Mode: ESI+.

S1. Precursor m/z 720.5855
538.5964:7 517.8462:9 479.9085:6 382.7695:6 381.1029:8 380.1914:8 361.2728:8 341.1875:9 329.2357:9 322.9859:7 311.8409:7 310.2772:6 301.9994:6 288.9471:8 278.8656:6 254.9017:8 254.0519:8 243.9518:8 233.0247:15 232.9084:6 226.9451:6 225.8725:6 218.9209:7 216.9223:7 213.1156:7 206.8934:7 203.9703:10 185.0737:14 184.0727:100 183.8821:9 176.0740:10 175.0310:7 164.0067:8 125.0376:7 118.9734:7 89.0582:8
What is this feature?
Lipid: PC O-32:0 (C40H82NO7P, [M+H]+). Only the total of carbons and double bonds is known. Eluted at 11.7 min.
Annotated peaks: 361.2728 = C23H37O3+

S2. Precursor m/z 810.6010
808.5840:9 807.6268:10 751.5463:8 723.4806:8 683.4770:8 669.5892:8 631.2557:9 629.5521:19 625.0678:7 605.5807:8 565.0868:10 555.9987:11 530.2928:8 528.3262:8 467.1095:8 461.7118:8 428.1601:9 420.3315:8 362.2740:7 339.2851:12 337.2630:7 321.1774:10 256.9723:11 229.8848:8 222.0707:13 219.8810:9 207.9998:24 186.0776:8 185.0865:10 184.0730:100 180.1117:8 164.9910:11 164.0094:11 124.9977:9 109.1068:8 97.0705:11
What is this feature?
Ion formula C46H85NO8P+; adduct and structure open. Likely class: Glycerophospholipids. Eluted at 7.5 min.
Annotated peaks: 629.5521 = C41H73O4+; 207.9998 = C5H7NO6P+

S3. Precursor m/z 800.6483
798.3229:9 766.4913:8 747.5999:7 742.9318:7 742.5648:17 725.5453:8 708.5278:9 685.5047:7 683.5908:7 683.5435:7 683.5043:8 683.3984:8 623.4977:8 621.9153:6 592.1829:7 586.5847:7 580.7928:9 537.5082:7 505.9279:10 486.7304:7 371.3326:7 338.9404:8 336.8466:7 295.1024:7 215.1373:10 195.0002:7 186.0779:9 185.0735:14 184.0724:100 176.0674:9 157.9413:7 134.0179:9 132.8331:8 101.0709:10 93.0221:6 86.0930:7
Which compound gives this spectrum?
Lipid: PC O-38:2 (C46H90NO7P, [M+H]+). Eluted at 7.4 min.
Annotated peaks: 747.5999 = C46H84O5P+ (loss of 2 H2O + NH3); 623.4977 = C34H72O7P+; 371.3326 = C26H43O+

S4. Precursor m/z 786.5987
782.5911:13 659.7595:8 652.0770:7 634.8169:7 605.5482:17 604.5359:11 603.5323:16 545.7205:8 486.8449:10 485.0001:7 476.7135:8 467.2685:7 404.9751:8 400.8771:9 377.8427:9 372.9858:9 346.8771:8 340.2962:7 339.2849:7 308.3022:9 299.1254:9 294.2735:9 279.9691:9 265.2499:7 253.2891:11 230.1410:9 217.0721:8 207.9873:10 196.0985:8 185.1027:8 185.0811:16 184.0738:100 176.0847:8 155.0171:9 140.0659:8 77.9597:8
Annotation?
Fragments are those of a phosphatidylcholine. Mass fits PC 36:2, C44H84NO8P, as [M+H]+. Eluted at 7.1 min.
Annotated peaks: 605.5482 = C39H73O4+; 603.5323 = C39H71O4+; 299.1254 = C11H24O7P+; 253.2891 = C18H37+

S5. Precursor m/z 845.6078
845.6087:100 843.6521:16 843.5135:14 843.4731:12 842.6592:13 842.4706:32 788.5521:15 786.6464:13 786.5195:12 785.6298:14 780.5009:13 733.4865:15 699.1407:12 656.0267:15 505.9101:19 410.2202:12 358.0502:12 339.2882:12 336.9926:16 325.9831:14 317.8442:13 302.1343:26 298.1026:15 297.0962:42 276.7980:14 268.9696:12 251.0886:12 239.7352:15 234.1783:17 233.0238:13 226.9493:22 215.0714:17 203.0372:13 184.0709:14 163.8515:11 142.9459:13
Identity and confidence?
Not annotated. Eluted at 10.9 min.

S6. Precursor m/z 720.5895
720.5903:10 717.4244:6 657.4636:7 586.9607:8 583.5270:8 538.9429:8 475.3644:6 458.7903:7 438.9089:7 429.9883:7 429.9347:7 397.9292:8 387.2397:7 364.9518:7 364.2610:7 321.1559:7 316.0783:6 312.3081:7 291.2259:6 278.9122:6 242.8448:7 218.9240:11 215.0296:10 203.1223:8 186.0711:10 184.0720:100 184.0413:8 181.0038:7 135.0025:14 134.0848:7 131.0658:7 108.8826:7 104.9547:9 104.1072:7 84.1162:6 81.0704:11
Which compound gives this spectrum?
Lipid: PC O-32:0 (C40H82NO7P, [M+H]+). Sum composition; the individual chains are not resolved. Eluted at 11.3 min.
Annotated peaks: 720.5903 = precursor; 181.0038 = C8H6O3P+; 104.1072 = C5H14NO+; 81.0704 = C6H9+

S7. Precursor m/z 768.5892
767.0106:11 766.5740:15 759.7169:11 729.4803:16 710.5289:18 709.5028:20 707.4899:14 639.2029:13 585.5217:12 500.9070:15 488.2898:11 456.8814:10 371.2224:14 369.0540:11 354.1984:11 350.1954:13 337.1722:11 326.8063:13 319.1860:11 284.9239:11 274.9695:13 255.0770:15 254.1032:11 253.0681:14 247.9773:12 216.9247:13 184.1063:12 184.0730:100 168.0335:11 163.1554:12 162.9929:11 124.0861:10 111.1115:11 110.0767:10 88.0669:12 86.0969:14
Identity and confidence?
ether phosphatidylcholine; PC O-36:4; C44H82NO7P; [M+H]+. Eluted at 11.3 min.
Annotated peaks: 710.5289 = C41H75O7P+•; 585.5217 = C39H69O3+; 488.2898 = C25H45O7P+•; 371.2224 = C23H31O4+; 255.0770 = C12H16O4P+; 86.0969 = C5H12N+

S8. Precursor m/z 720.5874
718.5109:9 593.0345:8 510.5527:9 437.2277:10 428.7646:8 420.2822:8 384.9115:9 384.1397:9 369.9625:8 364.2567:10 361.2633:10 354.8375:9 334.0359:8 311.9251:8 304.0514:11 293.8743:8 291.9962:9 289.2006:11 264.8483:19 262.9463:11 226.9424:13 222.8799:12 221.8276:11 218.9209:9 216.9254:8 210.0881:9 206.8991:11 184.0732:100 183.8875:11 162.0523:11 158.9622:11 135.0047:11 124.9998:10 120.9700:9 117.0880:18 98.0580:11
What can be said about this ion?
ether phosphatidylcholine; PC O-32:0; C40H82NO7P; [M+H]+. Only the total of carbons and double bonds is known. Eluted at 11.8 min.
Annotated peaks: 210.0881 = C7H17NO4P+; 124.9998 = C2H6O4P+

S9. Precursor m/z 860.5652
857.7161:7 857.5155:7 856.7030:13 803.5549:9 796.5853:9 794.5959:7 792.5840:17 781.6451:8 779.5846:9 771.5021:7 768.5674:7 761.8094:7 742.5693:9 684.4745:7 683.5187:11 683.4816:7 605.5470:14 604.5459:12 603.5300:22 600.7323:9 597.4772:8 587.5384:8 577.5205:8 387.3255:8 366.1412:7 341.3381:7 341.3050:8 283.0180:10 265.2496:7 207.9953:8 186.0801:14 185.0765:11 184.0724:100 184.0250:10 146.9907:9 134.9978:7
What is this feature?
No annotation. Eluted at 8.8 min.

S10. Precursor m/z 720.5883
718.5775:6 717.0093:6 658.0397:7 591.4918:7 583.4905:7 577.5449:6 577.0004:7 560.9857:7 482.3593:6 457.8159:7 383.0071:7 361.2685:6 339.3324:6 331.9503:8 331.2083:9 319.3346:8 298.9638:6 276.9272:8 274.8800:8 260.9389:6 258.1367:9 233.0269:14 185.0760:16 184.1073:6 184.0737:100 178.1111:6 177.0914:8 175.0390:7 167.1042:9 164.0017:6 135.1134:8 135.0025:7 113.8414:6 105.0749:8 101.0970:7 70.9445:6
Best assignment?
Level 3: PC O-32:0 | C40H82NO7P | [M+H]+. Sum composition; the individual chains are not resolved. Eluted at 11.1 min.
Annotated peaks: 591.4918 = C37H68O3P+; 482.3593 = C24H53NO6P+; 319.3346 = C23H43+; 177.0914 = C11H13O2+; 175.0390 = C10H7O3+; 101.0970 = C6H13O+

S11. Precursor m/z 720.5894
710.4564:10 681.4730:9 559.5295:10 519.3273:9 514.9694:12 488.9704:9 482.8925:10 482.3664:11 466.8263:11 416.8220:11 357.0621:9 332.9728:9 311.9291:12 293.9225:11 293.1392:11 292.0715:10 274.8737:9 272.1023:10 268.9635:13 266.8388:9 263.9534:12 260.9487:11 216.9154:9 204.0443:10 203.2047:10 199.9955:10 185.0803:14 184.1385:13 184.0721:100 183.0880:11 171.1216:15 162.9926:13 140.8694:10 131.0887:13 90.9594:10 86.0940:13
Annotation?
[M+H]+ of PC O-32:0, C40H82NO7P (rule-based lipid annotation). Eluted at 11.4 min.
Annotated peaks: 199.9955 = C3H7NO7P+; 183.0880 = C9H13NO3+•

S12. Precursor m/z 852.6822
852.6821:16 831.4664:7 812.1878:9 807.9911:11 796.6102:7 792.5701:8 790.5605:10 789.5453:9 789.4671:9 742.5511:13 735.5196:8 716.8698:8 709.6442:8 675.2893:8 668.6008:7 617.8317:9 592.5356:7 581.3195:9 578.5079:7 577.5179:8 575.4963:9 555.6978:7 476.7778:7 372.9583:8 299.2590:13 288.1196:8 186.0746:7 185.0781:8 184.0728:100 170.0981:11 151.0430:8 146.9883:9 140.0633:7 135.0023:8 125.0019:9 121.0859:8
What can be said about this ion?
ether phosphatidylcholine; PC O-42:4; C50H94NO7P; [M+H]+. Eluted at 7.7 min.
Annotated peaks: 852.6821 = precursor; 668.6008 = C44H78NO3+; 577.5179 = C37H69O4+; 299.2590 = C18H35O3+; 288.1196 = C9H23NO7P+; 121.0859 = C5H13O3+

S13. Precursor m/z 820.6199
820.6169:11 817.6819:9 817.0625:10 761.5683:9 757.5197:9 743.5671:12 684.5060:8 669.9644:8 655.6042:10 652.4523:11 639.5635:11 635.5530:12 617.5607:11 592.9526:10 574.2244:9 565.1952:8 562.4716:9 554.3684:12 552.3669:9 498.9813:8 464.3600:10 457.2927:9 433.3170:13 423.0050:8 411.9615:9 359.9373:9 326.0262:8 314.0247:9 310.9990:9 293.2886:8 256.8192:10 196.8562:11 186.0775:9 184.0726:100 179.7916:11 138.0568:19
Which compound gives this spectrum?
ether phosphatidylcholine; PC O-40:6; C48H86NO7P; [M+H]+. Eluted at 7.6 min.
Annotated peaks: 820.6169 = precursor; 655.6042 = C44H79O3+; 617.5607 = C37H78O4P+

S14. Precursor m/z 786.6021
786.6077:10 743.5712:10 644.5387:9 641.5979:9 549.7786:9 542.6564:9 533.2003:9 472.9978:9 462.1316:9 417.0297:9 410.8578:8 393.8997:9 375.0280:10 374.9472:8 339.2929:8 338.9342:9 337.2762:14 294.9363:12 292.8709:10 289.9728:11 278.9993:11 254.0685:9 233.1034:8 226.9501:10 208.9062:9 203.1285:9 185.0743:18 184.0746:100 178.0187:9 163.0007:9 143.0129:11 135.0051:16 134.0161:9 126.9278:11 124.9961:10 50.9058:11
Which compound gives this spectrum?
Lipid: PC 36:2 (C44H84NO8P, [M+H]+). Eluted at 11.7 min.
Annotated peaks: 786.6077 = precursor; 644.5387 = C37H75NO5P+; 641.5979 = C40H82O3P+; 203.1285 = C10H19O4+; 163.0007 = CH8O7P+

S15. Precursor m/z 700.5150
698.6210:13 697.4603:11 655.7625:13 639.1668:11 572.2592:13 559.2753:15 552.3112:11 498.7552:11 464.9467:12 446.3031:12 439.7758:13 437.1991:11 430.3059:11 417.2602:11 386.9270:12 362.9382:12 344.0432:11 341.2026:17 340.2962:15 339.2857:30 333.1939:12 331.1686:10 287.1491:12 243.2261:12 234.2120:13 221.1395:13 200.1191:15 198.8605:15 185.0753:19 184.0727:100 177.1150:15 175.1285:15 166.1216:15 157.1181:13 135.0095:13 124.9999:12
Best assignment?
No confident match or formula. Eluted at 10.7 min.

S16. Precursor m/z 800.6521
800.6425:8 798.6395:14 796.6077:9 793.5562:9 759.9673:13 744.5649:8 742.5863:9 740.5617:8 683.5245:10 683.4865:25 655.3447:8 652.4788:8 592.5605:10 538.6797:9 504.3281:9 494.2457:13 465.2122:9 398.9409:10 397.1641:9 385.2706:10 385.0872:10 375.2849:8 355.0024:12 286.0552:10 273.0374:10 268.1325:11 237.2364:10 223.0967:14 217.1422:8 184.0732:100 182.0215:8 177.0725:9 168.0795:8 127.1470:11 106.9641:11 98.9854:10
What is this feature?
[M+H]+ of PC O-38:2, C46H90NO7P (rule-based lipid annotation). Eluted at 7.6 min.
Annotated peaks: 385.2706 = C18H42O6P+; 223.0967 = C12H15O4+; 217.1422 = C11H21O4+; 182.0215 = C4H9NO5P+; 127.1470 = C9H19+

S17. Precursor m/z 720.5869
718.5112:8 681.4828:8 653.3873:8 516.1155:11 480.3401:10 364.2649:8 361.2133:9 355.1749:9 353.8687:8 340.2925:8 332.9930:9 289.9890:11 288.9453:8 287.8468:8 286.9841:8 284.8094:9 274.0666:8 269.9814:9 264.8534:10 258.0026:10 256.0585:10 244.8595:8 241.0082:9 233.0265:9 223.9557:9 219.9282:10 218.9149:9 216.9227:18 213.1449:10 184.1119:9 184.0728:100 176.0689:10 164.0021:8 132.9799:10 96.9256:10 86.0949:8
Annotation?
Level 3: PC O-32:0 | C40H82NO7P | [M+H]+. Eluted at 11.8 min.
Annotated peaks: 361.2133 = C18H34O5P+; 184.1119 = C13H14N+

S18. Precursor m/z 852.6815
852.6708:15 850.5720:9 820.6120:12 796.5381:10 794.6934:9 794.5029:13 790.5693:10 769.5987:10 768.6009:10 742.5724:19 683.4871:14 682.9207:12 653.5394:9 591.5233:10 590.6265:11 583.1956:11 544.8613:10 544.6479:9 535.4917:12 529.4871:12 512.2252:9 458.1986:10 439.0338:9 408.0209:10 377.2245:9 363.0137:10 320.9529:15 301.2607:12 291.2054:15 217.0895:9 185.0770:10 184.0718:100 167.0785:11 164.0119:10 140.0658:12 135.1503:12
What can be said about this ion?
Lipid: PC O-42:4 (C50H94NO7P, [M+H]+). Eluted at 7.5 min.
Annotated peaks: 769.5987 = C44H84NO7P+•; 768.6009 = C48H83NO4P+ (loss of C2H12O3); 742.5724 = C42H81NO7P+; 683.4871 = C38H70NO7P+•; 590.6265 = C40H80NO+

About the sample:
MS platform: maXis
Run details: method: C18 reversed-phase, positive ESI, maXis qTOF; run type: blank
Data set: Cross Sectional CF Sputum Samples
